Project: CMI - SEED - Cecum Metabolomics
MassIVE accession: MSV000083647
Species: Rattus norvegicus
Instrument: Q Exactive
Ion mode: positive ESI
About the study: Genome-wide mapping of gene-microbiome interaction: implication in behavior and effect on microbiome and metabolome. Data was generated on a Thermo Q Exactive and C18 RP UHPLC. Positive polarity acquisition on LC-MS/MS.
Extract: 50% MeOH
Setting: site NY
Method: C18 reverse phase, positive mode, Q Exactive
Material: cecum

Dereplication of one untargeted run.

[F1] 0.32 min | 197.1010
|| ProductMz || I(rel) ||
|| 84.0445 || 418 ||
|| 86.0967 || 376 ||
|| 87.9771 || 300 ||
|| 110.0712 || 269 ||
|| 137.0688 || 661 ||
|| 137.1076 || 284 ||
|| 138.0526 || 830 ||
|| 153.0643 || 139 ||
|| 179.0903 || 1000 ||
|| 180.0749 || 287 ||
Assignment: C6H14N4O2, [M+Na]+: Arginine or an isomer (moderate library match). N=C(N)NCCCC(N)C(=O)O.
Fragment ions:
- 110.0712 C5H8N3+ (CH6NNaO2 lost)
- 137.0688 C5H10N2NaO+ (CH4N2O lost)
- 138.0526 C5H9NNaO2+ (CH5N3 lost)
- 179.0903 C6H12N4NaO+ (H2O lost)
- 180.0749 C6H11N3NaO2+ (NH3 lost)

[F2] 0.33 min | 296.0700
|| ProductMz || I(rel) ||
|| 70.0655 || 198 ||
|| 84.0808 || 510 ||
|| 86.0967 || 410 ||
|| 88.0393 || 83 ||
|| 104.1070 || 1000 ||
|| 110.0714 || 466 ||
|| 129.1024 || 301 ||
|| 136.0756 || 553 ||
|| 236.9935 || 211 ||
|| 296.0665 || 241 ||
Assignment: Formula only (level 4): C12H13N3O4S, [M+H]+.
Fragment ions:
- 70.0655 C4H8N+
- 84.0808 C5H10N+
- 88.0393 C3H6NO2+
- 110.0714 C5H8N3+ (C7H6O4S lost)
- 136.0756 C8H10NO+ (C4H4N2O3S lost)

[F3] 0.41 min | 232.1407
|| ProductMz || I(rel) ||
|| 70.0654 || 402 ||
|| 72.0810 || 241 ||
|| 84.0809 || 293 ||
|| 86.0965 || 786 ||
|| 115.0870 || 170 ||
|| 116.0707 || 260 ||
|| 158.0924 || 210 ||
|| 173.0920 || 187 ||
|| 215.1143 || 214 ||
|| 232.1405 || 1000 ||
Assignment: Level 3: related to the [M+H]+ ion of isoleucylarginine, CCC(C)C(N)C(=O)NC(CCCN=C(N)N)C(=O)O, with -C4H8 (-56.0626 Da). (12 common, 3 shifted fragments) So [M+H]+ of C8H17N5O3. The scaffold is a hypothesis.
Fragment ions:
- 70.0654 C4H8N+ (C4H10N4O3 lost)
- 72.0810 C4H10N+ (C4H8N4O3 lost)
- 84.0809 C5H10N+ (C3H8N4O3 lost)
- 86.0965 C5H12N+ (C3H6N4O3 lost)
- 115.0870 C5H11N2O+ (C3H7N3O2 lost)
- 116.0707 C5H10NO2+ (C3H8N4O lost)
- 158.0924 C6H12N3O2+ (C2H6N2O lost)
- 173.0920 C7H13N2O3+ (CH5N3 lost)
- 215.1143 C8H15N4O3+ (NH3 lost)
- 232.1405 precursor

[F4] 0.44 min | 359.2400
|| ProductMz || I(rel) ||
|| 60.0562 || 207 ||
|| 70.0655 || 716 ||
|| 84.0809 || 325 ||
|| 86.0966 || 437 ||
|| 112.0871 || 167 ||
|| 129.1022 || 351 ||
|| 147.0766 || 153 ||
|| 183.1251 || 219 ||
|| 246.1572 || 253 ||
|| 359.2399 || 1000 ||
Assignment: Likely formula C15H30N6O4 ([M+H]+, ion C15H31N6O4+). (p = 0.98).
Fragment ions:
- 70.0655 C4H8N+
- 84.0809 C5H10N+
- 86.0966 C5H12N+
- 112.0871 C5H10N3+
- 129.1022 C6H13N2O+
- 147.0766 C5H11N2O3+
- 359.2399 precursor

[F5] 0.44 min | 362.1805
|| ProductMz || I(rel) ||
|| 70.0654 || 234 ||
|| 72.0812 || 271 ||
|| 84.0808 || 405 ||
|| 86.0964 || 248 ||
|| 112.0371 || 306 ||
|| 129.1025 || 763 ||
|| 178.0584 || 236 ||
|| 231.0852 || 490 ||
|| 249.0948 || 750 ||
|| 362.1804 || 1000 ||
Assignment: Likely formula C15H25N5O4 ([M+Na]+, ion C15H25N5NaO4+). (p = 0.96).
Ranked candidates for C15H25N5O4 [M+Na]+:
- CCC(C)C(NC(=O)C(Cc1cnc[nH]1)NC(=O)C(C)N)C(=O)O: 0.06
- CC(C)CC(NC(=O)C(Cc1cnc[nH]1)NC(=O)C(C)N)C(=O)O: 0.04
- something else: 0.90
Fragment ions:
- 70.0654 C4H8N+
- 72.0812 C4H10N+
- 84.0808 C5H10N+
- 86.0964 C5H12N+
- 112.0371 C3H7NNaO2+
- 129.1025 C6H13N2O+
- 178.0584 C6H9N3NaO2+ (C9H16N2O2 lost)
- 231.0852 C9H12N4NaO2+ (C6H13NO2 lost)
- 249.0948 C9H14N4NaO3+ (C6H11NO lost)
- 362.1804 precursor

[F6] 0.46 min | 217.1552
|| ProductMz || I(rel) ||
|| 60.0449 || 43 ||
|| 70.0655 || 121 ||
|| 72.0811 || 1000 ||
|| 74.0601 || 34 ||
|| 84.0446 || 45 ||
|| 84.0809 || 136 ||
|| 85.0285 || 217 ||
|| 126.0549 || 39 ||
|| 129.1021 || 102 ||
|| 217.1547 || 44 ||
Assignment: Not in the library, but it fragments like ValylIsoleucine (CCC(C)C(NC(=O)C(N)C(C)C)C(=O)O) offset by -14.0157 = -CH2. (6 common, 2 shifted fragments) Ion C10H21N2O3+, neutral C10H20N2O3. The scaffold is a hypothesis.
Fragment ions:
- 60.0449 C2H6NO+ (C8H15NO2 lost)
- 70.0655 C4H8N+ (C6H13NO3 lost)
- 72.0811 C4H10N+ (C6H11NO3 lost)
- 74.0601 C3H8NO+ (C7H13NO2 lost)
- 84.0809 C5H10N+ (C5H11NO3 lost)
- 129.1021 C6H13N2O+ (C4H8O2 lost)
- 217.1547 precursor

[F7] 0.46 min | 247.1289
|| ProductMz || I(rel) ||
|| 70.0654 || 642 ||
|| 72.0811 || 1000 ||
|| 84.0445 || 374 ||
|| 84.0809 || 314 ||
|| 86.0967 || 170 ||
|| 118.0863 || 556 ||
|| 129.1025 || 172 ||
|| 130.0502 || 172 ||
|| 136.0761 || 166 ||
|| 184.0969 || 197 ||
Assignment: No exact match. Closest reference: Gamma-Glutamylalanine, CC(NC(=O)CCC(N)C(=O)O)C(=O)O ([M+H]+ 219.0975), shifted by +28.0313 (+C2H4). 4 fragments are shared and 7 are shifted. Formula C10H18N2O5, [M+H]+. Treat the relationship as a lead only.
Fragment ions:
- 70.0654 C4H8N+ (C6H11NO5 lost)
- 72.0811 C4H10N+ (C6H9NO5 lost)
- 84.0445 C4H6NO+ (C6H13NO4 lost)
- 84.0809 C5H10N+ (C5H9NO5 lost)
- 118.0863 C5H12NO2+ (C5H7NO3 lost)
- 130.0502 C5H8NO3+ (C5H11NO2 lost)
- 184.0969 C9H14NO3+ (CH5NO2 lost)

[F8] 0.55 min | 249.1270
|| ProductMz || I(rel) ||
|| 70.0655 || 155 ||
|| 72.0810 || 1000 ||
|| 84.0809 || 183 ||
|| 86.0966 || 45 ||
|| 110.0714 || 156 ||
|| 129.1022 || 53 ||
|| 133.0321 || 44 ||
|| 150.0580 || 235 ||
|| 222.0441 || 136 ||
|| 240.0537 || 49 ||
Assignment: C10H20N2O3S, [M+H]+: CSCCC(NC(=O)C(N)C(C)C)C(=O)O or an isomer (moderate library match).
Fragment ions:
- 70.0655 C4H8N+ (C6H13NO3S lost)
- 72.0810 C4H10N+ (C6H11NO3S lost)
- 84.0809 C5H10N+ (C5H11NO3S lost)
- 86.0966 C5H12N+ (C5H9NO3S lost)
- 133.0321 C5H9O2S+ (C5H12N2O lost)
- 150.0580 C5H12NO2S+ (C5H9NO lost)

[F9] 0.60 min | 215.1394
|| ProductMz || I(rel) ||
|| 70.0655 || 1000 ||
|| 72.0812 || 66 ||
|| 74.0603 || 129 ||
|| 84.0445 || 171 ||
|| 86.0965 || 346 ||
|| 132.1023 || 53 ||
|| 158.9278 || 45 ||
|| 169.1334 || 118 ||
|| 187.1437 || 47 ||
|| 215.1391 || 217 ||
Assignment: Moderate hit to H-Pro-Val-OH, CC(C)C(NC(=O)C1CCCN1)C(=O)O; C10H18N2O3 as [M+H]+. The formula is firmer than the structure.
Fragment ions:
- 70.0655 C4H8N+ (C6H11NO3 lost)
- 72.0812 C4H10N+ (C6H9NO3 lost)
- 74.0603 C3H8NO+ (C7H11NO2 lost)
- 84.0445 C4H6NO+ (C6H13NO2 lost)
- 86.0965 C5H12N+ (C5H7NO3 lost)
- 169.1334 C9H17N2O+ (CH2O2 lost)
- 187.1437 C9H19N2O2+ (CO lost)
- 215.1391 precursor

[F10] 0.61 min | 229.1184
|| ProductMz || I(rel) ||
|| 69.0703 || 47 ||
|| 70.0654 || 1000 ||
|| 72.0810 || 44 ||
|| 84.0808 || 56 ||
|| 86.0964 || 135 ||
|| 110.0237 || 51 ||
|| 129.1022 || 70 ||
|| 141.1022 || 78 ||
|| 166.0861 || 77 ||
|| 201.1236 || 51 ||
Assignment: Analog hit: H-Pro-Val-OH | CC(C)C(NC(=O)C1CCCN1)C(=O)O | [M+H]+ | delta +13.9793 | +O -H2. (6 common, 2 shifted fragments) That gives C10H16N2O4 ([M+H]+). The link is tentative.
Fragment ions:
- 69.0703 C5H9+ (C5H8N2O4 lost)
- 70.0654 C4H8N+ (C6H9NO4 lost)
- 72.0810 C4H10N+ (C6H7NO4 lost)
- 84.0808 C5H10N+ (C5H7NO4 lost)
- 86.0964 C5H12N+ (C5H5NO4 lost)
- 129.1022 C6H13N2O+ (C4H4O3 lost)
- 201.1236 C9H17N2O3+ (CO lost)

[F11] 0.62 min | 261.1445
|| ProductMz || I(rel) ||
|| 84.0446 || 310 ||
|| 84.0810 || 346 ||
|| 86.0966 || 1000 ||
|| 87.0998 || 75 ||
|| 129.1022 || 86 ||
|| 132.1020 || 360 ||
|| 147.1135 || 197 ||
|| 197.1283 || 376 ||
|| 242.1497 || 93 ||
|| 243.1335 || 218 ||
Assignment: Likely formula C11H20N2O5 ([M+H]+, ion C11H21N2O5+). (p = 0.96).
Ranked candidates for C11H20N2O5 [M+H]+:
- Glu-Leu, CC(C)CC(NC(=O)C(N)CCC(=O)O)C(=O)O: 0.19
- glutamylisoleucine, CCC(C)C(NC(=O)C(N)CCC(=O)O)C(=O)O: 0.10
- something else: 0.71
Fragment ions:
- 84.0446 C4H6NO+ (C7H15NO4 lost)
- 84.0810 C5H10N+ (C6H11NO5 lost)
- 86.0966 C5H12N+ (C6H9NO5 lost)
- 129.1022 C6H13N2O+ (C5H8O4 lost)
- 132.1020 C6H14NO2+ (C5H7NO3 lost)
- 147.1135 C6H15N2O2+ (C5H6O3 lost)
- 197.1283 C10H17N2O2+ (CH2O2 + H2O lost)
- 243.1335 C11H19N2O4+ (H2O lost)

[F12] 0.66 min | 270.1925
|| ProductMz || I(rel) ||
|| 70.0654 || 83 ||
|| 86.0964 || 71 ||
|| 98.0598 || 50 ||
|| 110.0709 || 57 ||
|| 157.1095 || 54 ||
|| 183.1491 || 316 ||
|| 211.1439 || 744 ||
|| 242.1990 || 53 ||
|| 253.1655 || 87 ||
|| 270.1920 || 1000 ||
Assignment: Likely formula C12H23N5O2 ([M+H]+, ion C12H24N5O2+). Class: Carboxylic acids and derivatives. (p = 0.95).
Ranked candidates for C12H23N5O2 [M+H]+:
- cyclo(L-Leu-Arg), CC(C)CC1NC(=O)C(CCCNC(=N)N)NC1=O: 0.44
- CCC(C)C1NC(=O)C(CCCNC(=N)N)NC1=O (in silico): 0.07
- something else: 0.49
Fragment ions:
- 70.0654 C4H8N+
- 86.0964 C5H12N+ (C7H12N4O2 lost)
- 98.0598 C5H8NO+ (C7H16N4O lost)
- 110.0709 C5H8N3+ (C7H16N2O2 lost)
- 183.1491 C10H19N2O+ (C2H5N3O lost)
- 211.1439 C11H19N2O2+ (CH5N3 lost)
- 253.1655 C12H21N4O2+ (NH3 lost)
- 270.1920 precursor

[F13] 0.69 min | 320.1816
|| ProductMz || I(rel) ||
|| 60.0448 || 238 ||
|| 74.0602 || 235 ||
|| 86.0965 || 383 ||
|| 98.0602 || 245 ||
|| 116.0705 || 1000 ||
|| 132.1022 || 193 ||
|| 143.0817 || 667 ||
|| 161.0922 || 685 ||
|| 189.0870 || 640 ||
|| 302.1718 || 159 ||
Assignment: Likely formula C13H25N3O6 ([M+H]+, ion C13H26N3O6+). (p = 0.99).
Ranked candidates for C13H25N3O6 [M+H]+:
- Ser-Thr-Ile, CCC(C)C(NC(=O)C(NC(=O)C(N)CO)C(C)O)C(=O)O: 0.11
- Ser-Thr-Leu, CC(C)CC(NC(=O)C(NC(=O)C(N)CO)C(C)O)C(=O)O: 0.10
- something else: 0.79
Fragment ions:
- 60.0448 C2H6NO+
- 74.0602 C3H8NO+
- 86.0965 C5H12N+
- 98.0602 C5H8NO+
- 116.0705 C5H10NO2+
- 132.1022 C6H14NO2+ (C7H12N2O4 lost)
- 143.0817 C6H11N2O2+ (C7H15NO4 lost)
- 161.0922 C6H13N2O3+ (C7H13NO3 lost)
- 189.0870 C7H13N2O4+ (C6H13NO2 lost)
- 302.1718 C13H24N3O5+ (H2O lost)

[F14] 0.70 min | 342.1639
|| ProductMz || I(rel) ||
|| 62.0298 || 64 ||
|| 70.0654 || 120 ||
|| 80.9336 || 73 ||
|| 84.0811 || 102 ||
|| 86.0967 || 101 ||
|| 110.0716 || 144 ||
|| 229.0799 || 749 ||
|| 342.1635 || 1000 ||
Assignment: Likely formula C13H25N3O6 ([M+Na]+, ion C13H25N3NaO6+). Another ion of the same compound would help confirm this. (p = 0.93).
Fragment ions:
- 70.0654 C4H8N+
- 84.0811 C5H10N+
- 86.0967 C5H12N+
- 110.0716 C5H8N3+
- 229.0799 C7H14N2NaO5+ (C6H11NO lost)
- 342.1635 precursor

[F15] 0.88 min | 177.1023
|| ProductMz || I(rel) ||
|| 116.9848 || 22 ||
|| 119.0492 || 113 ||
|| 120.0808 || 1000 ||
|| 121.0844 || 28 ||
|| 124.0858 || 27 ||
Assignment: Ion formula C10H13N2O+; adduct and structure open. Possibly formed in the source. (p = 1.00).
Fragment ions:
- 119.0492 C8H7O+ (C2H6N2 lost)
- 120.0808 C8H10N+ (C2H3NO lost)

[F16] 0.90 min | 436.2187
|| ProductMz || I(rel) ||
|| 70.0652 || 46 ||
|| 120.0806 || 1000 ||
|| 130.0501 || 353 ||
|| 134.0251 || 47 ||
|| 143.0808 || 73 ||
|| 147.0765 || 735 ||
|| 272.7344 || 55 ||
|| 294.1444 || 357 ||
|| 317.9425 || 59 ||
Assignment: Likely formula C20H29N5O6 ([M+H]+, ion C20H30N5O6+). (p = 1.00).
Ranked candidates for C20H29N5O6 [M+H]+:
- CC(N)C(=O)NC(C)C(=O)NC(Cc1ccccc1)C(=O)NC(CCC(N)=O)C(=O)O (in silico): 0.14
- something else: 0.86
Fragment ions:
- 70.0652 C4H8N+
- 120.0806 C8H10N+
- 130.0501 C5H8NO3+
- 143.0808 C6H11N2O2+
- 147.0765 C5H11N2O3+
- 294.1444 C14H20N3O4+ (C6H10N2O2 lost)

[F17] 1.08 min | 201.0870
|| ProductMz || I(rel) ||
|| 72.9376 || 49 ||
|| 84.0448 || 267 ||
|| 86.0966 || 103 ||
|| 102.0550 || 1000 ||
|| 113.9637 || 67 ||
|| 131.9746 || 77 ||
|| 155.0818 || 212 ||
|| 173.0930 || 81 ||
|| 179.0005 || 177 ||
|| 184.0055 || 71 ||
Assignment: Ion formula C8H13N2O4+; adduct and structure open. (p = 1.00).
Fragment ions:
- 84.0448 C4H6NO+ (C4H7NO3 lost)
- 86.0966 C5H12N+ (C3HNO4 lost)
- 102.0550 C4H8NO2+ (C4H5NO2 lost)
- 155.0818 C7H11N2O2+ (CH2O2 lost)
- 173.0930 C7H13N2O3+ (CO lost)

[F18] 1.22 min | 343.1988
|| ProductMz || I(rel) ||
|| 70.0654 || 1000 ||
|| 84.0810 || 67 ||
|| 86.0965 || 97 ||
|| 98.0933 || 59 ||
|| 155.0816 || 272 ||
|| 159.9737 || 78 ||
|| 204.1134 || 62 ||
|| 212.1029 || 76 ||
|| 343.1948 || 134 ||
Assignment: Likely formula C15H26N4O5 ([M+H]+, ion C15H27N4O5+). (p = 0.93).
Ranked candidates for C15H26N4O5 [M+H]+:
- Asn-Ile-Pro, CCC(C)C(NC(=O)C(N)CC(N)=O)C(=O)N1CCCC1C(=O)O: 0.12
- Asn-Leu-Pro, CC(C)CC(NC(=O)C(N)CC(N)=O)C(=O)N1CCCC1C(=O)O: 0.05
- something else: 0.83
Fragment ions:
- 70.0654 C4H8N+
- 84.0810 C5H10N+
- 86.0965 C5H12N+
- 155.0816 C7H11N2O2+ (C8H16N2O3 lost)
- 212.1029 C9H14N3O3+ (C6H13NO2 lost)
- 343.1948 precursor

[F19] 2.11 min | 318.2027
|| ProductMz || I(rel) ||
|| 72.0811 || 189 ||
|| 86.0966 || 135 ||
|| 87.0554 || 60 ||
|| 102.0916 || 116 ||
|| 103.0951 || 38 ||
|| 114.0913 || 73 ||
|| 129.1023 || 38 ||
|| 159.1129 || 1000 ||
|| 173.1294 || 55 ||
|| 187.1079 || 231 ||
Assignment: Likely formula C14H27N3O5 ([M+H]+, ion C14H28N3O5+). (p = 0.98).
Ranked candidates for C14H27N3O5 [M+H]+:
- Ser-Val-Leu, CC(C)CC(NC(=O)C(NC(=O)C(N)CO)C(C)C)C(=O)O: 0.15
- Ser-Val-Ile, CCC(C)C(NC(=O)C(NC(=O)C(N)CO)C(C)C)C(=O)O: 0.12
- something else: 0.73
Fragment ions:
- 72.0811 C4H10N+
- 86.0966 C5H12N+
- 87.0554 C3H7N2O+
- 102.0916 C5H12NO+
- 114.0913 C6H12NO+
- 159.1129 C7H15N2O2+ (C7H13NO3 lost)
- 173.1294 C8H17N2O2+ (C6H11NO3 lost)
- 187.1079 C8H15N2O3+ (C6H13NO2 lost)

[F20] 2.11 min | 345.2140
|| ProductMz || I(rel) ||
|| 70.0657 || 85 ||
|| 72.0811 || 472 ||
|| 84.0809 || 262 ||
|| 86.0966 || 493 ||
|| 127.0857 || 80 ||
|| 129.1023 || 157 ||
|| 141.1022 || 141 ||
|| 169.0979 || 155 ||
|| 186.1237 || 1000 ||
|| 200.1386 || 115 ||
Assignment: Likely formula C15H28N4O5 ([M+H]+, ion C15H29N4O5+). (p = 0.96).
Ranked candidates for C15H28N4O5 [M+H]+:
- Asn-Val-Ile, CCC(C)C(NC(=O)C(NC(=O)C(N)CC(N)=O)C(C)C)C(=O)O: 0.11
- Asn-Val-Leu, CC(C)CC(NC(=O)C(NC(=O)C(N)CC(N)=O)C(C)C)C(=O)O: 0.05
- something else: 0.84
Fragment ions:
- 70.0657 C4H8N+
- 72.0811 C4H10N+
- 84.0809 C5H10N+
- 86.0966 C5H12N+
- 127.0857 C6H11N2O+
- 129.1023 C6H13N2O+
- 141.1022 C7H13N2O+
- 169.0979 C8H13N2O2+ (C7H16N2O3 lost)
- 186.1237 C8H16N3O2+ (C7H13NO3 lost)
- 200.1386 C9H18N3O2+ (C6H11NO3 lost)

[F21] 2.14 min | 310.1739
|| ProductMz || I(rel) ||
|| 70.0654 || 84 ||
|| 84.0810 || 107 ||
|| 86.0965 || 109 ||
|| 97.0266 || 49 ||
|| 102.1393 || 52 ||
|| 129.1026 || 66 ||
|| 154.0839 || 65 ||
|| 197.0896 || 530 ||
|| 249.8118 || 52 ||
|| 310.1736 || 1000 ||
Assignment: Likely formula C13H25N3O4 ([M+Na]+, ion C13H25N3NaO4+). (p = 0.96).
Fragment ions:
- 70.0654 C4H8N+
- 84.0810 C5H10N+
- 86.0965 C5H12N+
- 97.0266 C3H6NaO2+
- 129.1026 C6H13N2O+ (C7H12NNaO3 lost)
- 154.0839 C6H13NNaO2+ (C7H12N2O2 lost)
- 197.0896 C7H14N2NaO3+ (C6H11NO lost)
- 310.1736 precursor

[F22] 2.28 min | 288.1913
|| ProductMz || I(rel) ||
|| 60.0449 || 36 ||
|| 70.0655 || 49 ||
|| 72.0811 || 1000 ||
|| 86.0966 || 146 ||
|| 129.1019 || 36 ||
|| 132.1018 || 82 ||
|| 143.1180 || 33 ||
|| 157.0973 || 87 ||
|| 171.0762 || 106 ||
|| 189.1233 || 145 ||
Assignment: Likely formula C13H25N3O4 ([M+H]+, ion C13H26N3O4+). Class: Polypeptides. (p = 0.98).
Ranked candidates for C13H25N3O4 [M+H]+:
- Val-Gly-Ile, CCC(C)C(NC(=O)CNC(=O)C(N)C(C)C)C(=O)O: 0.36
- Val-Gly-Leu, CC(C)CC(NC(=O)CNC(=O)C(N)C(C)C)C(=O)O: 0.09
- something else: 0.55
Fragment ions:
- 70.0655 C4H8N+
- 72.0811 C4H10N+
- 86.0966 C5H12N+
- 132.1018 C6H14NO2+ (C7H12N2O2 lost)
- 157.0973 C7H13N2O2+ (C6H13NO2 lost)
- 171.0762 C7H11N2O3+ (C6H15NO lost)
- 189.1233 C8H17N2O3+ (C5H9NO lost)

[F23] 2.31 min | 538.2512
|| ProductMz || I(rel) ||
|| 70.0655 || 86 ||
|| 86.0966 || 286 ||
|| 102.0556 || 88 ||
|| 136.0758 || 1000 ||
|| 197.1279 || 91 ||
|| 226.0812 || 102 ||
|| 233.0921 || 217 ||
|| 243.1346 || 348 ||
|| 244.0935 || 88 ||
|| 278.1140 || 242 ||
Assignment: Likely formula C24H35N5O9 ([M+H]+, ion C24H36N5O9+). (p = 0.96).
Ranked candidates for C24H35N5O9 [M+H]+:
- CC(C)CC(NC(=O)C(CCC(=O)O)NC(=O)C(CC(N)=O)NC(=O)C(N)Cc1ccc(O)cc1)C(=O)O (in silico): 0.07
- CCC(C)C(NC(=O)C(CCC(=O)O)NC(=O)C(CC(N)=O)NC(=O)C(N)Cc1ccc(O)cc1)C(=O)O (in silico): 0.07
- something else: 0.86
Fragment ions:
- 70.0655 C4H8N+
- 86.0966 C5H12N+
- 102.0556 C4H8NO2+
- 136.0758 C8H10NO+
- 197.1279 C10H17N2O2+
- 233.0921 C12H13N2O3+
- 243.1346 C11H19N2O4+
- 244.0935 C9H14N3O5+
- 278.1140 C13H16N3O4+

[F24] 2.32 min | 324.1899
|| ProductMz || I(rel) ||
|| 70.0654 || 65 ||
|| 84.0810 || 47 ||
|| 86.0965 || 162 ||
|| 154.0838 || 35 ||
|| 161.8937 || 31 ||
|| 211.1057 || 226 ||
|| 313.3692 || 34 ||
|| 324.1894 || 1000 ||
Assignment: Likely formula C14H27N3O4 ([M+Na]+, ion C14H27N3NaO4+). (p = 0.93).
Fragment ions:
- 70.0654 C4H8N+
- 84.0810 C5H10N+
- 86.0965 C5H12N+
- 154.0838 C6H13NNaO2+ (C8H14N2O2 lost)
- 211.1057 C8H16N2NaO3+ (C6H11NO lost)
- 324.1894 precursor

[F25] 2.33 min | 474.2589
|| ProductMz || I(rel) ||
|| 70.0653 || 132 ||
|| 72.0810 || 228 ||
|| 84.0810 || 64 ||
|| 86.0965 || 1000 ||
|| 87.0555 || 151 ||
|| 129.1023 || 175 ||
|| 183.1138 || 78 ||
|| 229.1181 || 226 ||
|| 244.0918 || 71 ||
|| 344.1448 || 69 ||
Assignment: Likely formula C20H35N5O8 ([M+H]+, ion C20H36N5O8+). (p = 0.95).
Fragment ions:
- 70.0653 C4H8N+
- 72.0810 C4H10N+
- 84.0810 C5H10N+
- 86.0965 C5H12N+
- 87.0555 C3H7N2O+
- 129.1023 C6H13N2O+
- 183.1138 C9H15N2O2+
- 229.1181 C10H17N2O4+
- 244.0918 C9H14N3O5+
- 344.1448 C14H22N3O7+ (C6H14N2O lost)

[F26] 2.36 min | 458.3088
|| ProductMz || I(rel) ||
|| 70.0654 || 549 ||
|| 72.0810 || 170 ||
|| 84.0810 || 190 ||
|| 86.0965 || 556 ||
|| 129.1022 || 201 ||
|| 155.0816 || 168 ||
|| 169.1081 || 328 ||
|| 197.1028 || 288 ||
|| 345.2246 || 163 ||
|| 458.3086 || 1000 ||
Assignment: Likely formula C20H39N7O5 ([M+H]+, ion C20H40N7O5+). (p = 0.92).
Fragment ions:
- 70.0654 C4H8N+
- 72.0810 C4H10N+
- 84.0810 C5H10N+
- 86.0965 C5H12N+
- 129.1022 C6H13N2O+
- 155.0816 C7H11N2O2+
- 169.1081 C7H13N4O+
- 197.1028 C8H13N4O2+
- 345.2246 C14H29N6O4+ (C6H11NO lost)
- 458.3086 precursor

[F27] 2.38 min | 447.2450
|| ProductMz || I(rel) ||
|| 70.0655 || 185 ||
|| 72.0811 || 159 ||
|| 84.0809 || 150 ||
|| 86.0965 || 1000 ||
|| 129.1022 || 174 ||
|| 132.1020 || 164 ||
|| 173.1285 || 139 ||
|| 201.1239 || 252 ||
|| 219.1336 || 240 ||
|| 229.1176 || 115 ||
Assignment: Likely formula C19H34N4O8 ([M+H]+, ion C19H35N4O8+). (p = 0.93).
Ranked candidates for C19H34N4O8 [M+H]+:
- CCC(C)C(NC(=O)C(CO)NC(=O)C(CC(=O)O)NC(=O)C(N)CC(C)C)C(=O)O (in silico): 0.08
- CC(C)CC(N)C(=O)NC(CC(=O)O)C(=O)NC(CO)C(=O)NC(CC(C)C)C(=O)O (in silico): 0.04
- something else: 0.88
Fragment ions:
- 70.0655 C4H8N+
- 72.0811 C4H10N+
- 84.0809 C5H10N+
- 86.0965 C5H12N+
- 129.1022 C6H13N2O+
- 132.1020 C6H14NO2+
- 173.1285 C8H17N2O2+
- 201.1239 C9H17N2O3+
- 219.1336 C9H19N2O4+
- 229.1176 C10H17N2O4+

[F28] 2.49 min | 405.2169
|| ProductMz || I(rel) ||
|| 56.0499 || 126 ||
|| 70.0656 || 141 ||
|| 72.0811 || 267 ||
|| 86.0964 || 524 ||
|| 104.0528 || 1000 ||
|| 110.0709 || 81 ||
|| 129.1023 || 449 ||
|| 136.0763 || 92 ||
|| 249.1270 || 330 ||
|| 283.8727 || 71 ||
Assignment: Likely formula C17H32N4O5S ([M+H]+, ion C17H33N4O5S+). (p = 0.97).
Ranked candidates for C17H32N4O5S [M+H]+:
- CSCCC(NC(=O)C(NC(=O)CN)C(C)C)C(=O)NC(C(=O)O)C(C)C (in silico): 0.14
- something else: 0.86
Fragment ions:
- 56.0499 C3H6N+
- 70.0656 C4H8N+
- 72.0811 C4H10N+
- 86.0964 C5H12N+
- 104.0528 C4H10NS+
- 110.0709 C5H8N3+
- 129.1023 C6H13N2O+
- 136.0763 C8H10NO+
- 249.1270 C10H21N2O3S+ (C7H12N2O2 lost)

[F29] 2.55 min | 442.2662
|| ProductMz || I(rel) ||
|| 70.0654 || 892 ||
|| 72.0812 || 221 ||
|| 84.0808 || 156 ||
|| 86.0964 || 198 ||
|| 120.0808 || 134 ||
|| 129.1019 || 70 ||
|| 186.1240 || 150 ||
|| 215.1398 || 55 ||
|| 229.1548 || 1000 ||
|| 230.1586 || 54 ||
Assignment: Likely formula C20H35N5O6 ([M+H]+, ion C20H36N5O6+). (p = 0.99).
Ranked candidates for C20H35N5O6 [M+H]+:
- CCC(C)C(NC(=O)C1CCCN1C(=O)C(NC(=O)C(N)CC(N)=O)C(C)C)C(=O)O (in silico): 0.10
- CC(C)CC(NC(=O)C1CCCN1C(=O)C(NC(=O)C(N)CC(N)=O)C(C)C)C(=O)O (in silico): 0.05
- something else: 0.85
Fragment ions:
- 70.0654 C4H8N+
- 72.0812 C4H10N+
- 84.0808 C5H10N+
- 86.0964 C5H12N+
- 120.0808 C8H10N+
- 129.1019 C6H13N2O+
- 186.1240 C8H16N3O2+
- 215.1398 C10H19N2O3+
- 229.1548 C11H21N2O3+

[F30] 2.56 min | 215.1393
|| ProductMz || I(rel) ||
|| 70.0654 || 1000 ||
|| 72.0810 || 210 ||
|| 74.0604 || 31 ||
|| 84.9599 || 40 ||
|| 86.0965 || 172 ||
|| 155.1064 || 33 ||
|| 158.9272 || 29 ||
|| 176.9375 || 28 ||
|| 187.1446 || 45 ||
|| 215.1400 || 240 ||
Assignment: Formula C10H18N2O3, ion [M+H]+. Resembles H-Pro-Val-OH (CC(C)C(NC(=O)C1CCCN1)C(=O)O) but not peak for peak; possibly an isomer.
Fragment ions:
- 70.0654 C4H8N+ (C6H11NO3 lost)
- 72.0810 C4H10N+ (C6H9NO3 lost)
- 74.0604 C3H8NO+ (C7H11NO2 lost)
- 86.0965 C5H12N+ (C5H7NO3 lost)
- 187.1446 C9H19N2O2+ (CO lost)
- 215.1400 precursor

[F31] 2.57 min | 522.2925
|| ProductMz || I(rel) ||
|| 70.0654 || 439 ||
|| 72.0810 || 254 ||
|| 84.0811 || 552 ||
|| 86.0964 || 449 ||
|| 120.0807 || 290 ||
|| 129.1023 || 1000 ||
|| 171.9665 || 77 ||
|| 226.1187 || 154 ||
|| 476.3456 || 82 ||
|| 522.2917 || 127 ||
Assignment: Likely formula C25H39N5O7 ([M+H]+, ion C25H40N5O7+). (p = 0.93).
Ranked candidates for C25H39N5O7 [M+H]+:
- CC(C)CC(NC(=O)C(Cc1ccccc1)NC(=O)C(CCCCN)NC(=O)C(N)CC(=O)O)C(=O)O (in silico): 0.05
- CCC(C)C(NC(=O)C(Cc1ccccc1)NC(=O)C(CCCCN)NC(=O)C(N)CC(=O)O)C(=O)O (in silico): 0.05
- something else: 0.90
Fragment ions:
- 70.0654 C4H8N+
- 72.0810 C4H10N+
- 84.0811 C5H10N+
- 86.0964 C5H12N+
- 120.0807 C8H10N+
- 129.1023 C6H13N2O+
- 226.1187 C10H16N3O3+
- 522.2917 precursor

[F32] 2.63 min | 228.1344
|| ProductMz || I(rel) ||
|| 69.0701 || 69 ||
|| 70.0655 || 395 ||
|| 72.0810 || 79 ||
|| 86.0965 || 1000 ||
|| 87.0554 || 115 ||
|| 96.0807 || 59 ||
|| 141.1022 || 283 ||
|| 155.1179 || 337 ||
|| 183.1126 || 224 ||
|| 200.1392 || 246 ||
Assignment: Ion formula C10H18N3O3+; adduct and structure open. Another ion of the same compound would help confirm this. (p = 0.93).
Fragment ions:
- 69.0701 C5H9+ (C5H9N3O3 lost)
- 70.0655 C4H8N+ (C6H10N2O3 lost)
- 72.0810 C4H10N+ (C6H8N2O3 lost)
- 86.0965 C5H12N+ (C5H6N2O3 lost)
- 87.0554 C3H7N2O+ (C7H11NO2 lost)
- 96.0807 C6H10N+ (C4H8N2O3 lost)
- 141.1022 C7H13N2O+ (C3H5NO2 lost)
- 155.1179 C8H15N2O+ (C2H3NO2 lost)
- 183.1126 C9H15N2O2+ (CH3NO lost)
- 200.1392 C9H18N3O2+ (CO lost)

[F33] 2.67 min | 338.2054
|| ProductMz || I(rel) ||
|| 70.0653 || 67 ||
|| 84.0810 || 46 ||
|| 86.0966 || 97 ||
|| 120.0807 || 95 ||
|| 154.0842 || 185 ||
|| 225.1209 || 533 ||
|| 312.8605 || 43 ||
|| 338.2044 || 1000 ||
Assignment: Likely formula C15H29N3O4 ([M+Na]+, ion C15H29N3NaO4+). (p = 0.95).
Fragment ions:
- 70.0653 C4H8N+
- 84.0810 C5H10N+
- 86.0966 C5H12N+
- 120.0807 C8H10N+
- 154.0842 C6H13NNaO2+ (C9H16N2O2 lost)
- 225.1209 C9H18N2NaO3+ (C6H11NO lost)
- 338.2044 precursor

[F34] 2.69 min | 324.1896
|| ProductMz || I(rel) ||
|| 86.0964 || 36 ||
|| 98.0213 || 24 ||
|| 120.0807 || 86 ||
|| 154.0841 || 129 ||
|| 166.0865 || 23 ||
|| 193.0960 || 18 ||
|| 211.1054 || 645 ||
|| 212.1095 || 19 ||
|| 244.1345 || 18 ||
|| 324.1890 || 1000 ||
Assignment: Likely formula C14H27N3O4 ([M+Na]+, ion C14H27N3NaO4+). (p = 0.95).
Fragment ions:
- 86.0964 C5H12N+
- 120.0807 C8H10N+
- 154.0841 C6H13NNaO2+ (C8H14N2O2 lost)
- 211.1054 C8H16N2NaO3+ (C6H11NO lost)
- 324.1890 precursor

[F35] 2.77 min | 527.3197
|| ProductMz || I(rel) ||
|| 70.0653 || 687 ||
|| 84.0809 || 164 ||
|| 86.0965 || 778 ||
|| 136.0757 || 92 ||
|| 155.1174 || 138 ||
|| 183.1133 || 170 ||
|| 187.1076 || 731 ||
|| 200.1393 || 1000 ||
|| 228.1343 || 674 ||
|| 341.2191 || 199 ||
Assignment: Likely formula C24H42N6O7 ([M+H]+, ion C24H43N6O7+). (p = 0.94).
Fragment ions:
- 70.0653 C4H8N+
- 84.0809 C5H10N+
- 86.0965 C5H12N+
- 136.0757 C8H10NO+
- 155.1174 C8H15N2O+
- 183.1133 C9H15N2O2+
- 187.1076 C8H15N2O3+
- 200.1393 C9H18N3O2+
- 228.1343 C10H18N3O3+
- 341.2191 C16H29N4O4+ (C8H14N2O3 lost)

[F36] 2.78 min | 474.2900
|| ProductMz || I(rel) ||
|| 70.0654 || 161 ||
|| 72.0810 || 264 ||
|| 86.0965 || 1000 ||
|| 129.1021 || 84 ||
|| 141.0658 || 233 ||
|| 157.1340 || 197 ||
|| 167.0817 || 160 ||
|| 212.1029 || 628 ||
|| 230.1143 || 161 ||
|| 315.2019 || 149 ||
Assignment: Likely formula C21H39N5O7 ([M+H]+, ion C21H40N5O7+). (p = 0.92).
Fragment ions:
- 70.0654 C4H8N+
- 72.0810 C4H10N+
- 86.0965 C5H12N+
- 129.1021 C6H13N2O+
- 141.0658 C6H9N2O2+
- 157.1340 C8H17N2O+
- 167.0817 C8H11N2O2+
- 212.1029 C9H14N3O3+
- 230.1143 C9H16N3O4+
- 315.2019 C14H27N4O4+ (C7H13NO3 lost)

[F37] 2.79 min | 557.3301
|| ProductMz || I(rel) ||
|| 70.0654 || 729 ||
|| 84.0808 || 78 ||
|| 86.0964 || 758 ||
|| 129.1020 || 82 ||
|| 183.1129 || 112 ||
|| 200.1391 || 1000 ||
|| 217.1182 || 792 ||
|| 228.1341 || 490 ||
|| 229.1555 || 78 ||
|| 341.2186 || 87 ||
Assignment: Likely formula C25H44N6O8 ([M+H]+, ion C25H45N6O8+). (p = 0.91).
Fragment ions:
- 70.0654 C4H8N+
- 84.0808 C5H10N+
- 86.0964 C5H12N+
- 129.1020 C6H13N2O+
- 183.1129 C9H15N2O2+
- 200.1391 C9H18N3O2+
- 217.1182 C9H17N2O4+
- 228.1341 C10H18N3O3+
- 229.1555 C11H21N2O3+

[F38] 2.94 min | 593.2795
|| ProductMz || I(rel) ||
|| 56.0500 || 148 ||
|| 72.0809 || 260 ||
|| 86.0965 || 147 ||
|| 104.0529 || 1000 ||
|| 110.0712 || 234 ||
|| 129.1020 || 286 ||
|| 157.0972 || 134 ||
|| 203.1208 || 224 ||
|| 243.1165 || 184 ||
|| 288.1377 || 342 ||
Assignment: Likely formula C24H44N6O7S2 ([M+H]+, ion C24H45N6O7S2+). (p = 0.96).
Fragment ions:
- 56.0500 C3H6N+
- 72.0809 C4H10N+
- 86.0965 C5H12N+
- 104.0529 C4H10NS+
- 110.0712 C5H8N3+
- 129.1020 C6H13N2O+
- 157.0972 C7H13N2O2+
- 203.1208 C9H19N2OS+
